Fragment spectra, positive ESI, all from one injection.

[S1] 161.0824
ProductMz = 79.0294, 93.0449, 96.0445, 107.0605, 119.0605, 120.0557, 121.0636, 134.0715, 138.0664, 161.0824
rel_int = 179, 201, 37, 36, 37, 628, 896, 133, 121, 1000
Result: The ion is C8H9N4+. RT 782 s.
Fragment ions: m/z 161.0824 precursor; m/z 134.0715 C7H8N3+ loss of HCN; m/z 121.0636 C6H7N3+•; m/z 120.0557 C6H6N3+ loss of C2H3N; m/z 119.0605 C7H7N2+ loss of CH2N2; m/z 107.0605 C6H7N2+ loss of C2H2N2; m/z 93.0449 C5H5N2+ loss of C3H4N2; m/z 79.0294 C4H3N2+ loss of C4H6N2

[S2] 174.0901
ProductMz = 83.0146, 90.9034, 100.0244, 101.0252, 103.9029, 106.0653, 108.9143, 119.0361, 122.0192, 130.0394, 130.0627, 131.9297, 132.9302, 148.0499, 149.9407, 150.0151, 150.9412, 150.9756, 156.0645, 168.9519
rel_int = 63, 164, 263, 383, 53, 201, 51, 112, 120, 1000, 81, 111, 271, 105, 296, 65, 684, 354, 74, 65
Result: No annotation. RT 785 s.

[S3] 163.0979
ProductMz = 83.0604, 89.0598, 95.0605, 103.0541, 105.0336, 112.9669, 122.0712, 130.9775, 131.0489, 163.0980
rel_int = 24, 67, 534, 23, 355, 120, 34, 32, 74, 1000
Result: The ion is C8H11N4+. RT 785 s.
Fragment ions: m/z 163.0980 precursor; m/z 131.0489 C7H5N3+•; m/z 122.0712 C6H8N3+ loss of C2H3N; m/z 95.0605 C5H7N2+ loss of C3H4N2; m/z 83.0604 C4H7N2+ loss of C4H4N2

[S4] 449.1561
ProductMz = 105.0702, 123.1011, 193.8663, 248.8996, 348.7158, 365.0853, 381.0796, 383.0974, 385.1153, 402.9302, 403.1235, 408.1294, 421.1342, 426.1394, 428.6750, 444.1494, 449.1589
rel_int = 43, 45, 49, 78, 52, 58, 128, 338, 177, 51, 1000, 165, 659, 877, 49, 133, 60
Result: No annotation. RT 788 s.

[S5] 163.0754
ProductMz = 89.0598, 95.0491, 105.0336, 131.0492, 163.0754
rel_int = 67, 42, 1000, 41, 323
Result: The ion is C10H11O2+. RT 817 s.
Fragment ions: m/z 163.0754 precursor; m/z 131.0492 C9H7O+ loss of CH4O; m/z 105.0336 C7H5O+ loss of C3H6O; m/z 95.0491 C6H7O+ loss of C4H4O

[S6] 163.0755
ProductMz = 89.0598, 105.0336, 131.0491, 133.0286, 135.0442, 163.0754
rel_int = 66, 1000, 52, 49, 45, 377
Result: The ion is C10H11O2+. RT 823 s.
Fragment ions: m/z 163.0754 precursor; m/z 135.0442 C8H7O2+ loss of C2H4; m/z 133.0286 C8H5O2+ loss of C2H6; m/z 131.0491 C9H7O+ loss of CH4O; m/z 105.0336 C7H5O+ loss of C3H6O

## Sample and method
Source given for the study: environmental samples
MS platform: Q Exactive
Study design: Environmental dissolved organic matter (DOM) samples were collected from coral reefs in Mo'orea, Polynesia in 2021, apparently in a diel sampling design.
Material: reef water dissolved organic matter
Setting: coral reef
Study: Moorea2021 Diel PearlJam Recharge
Accession: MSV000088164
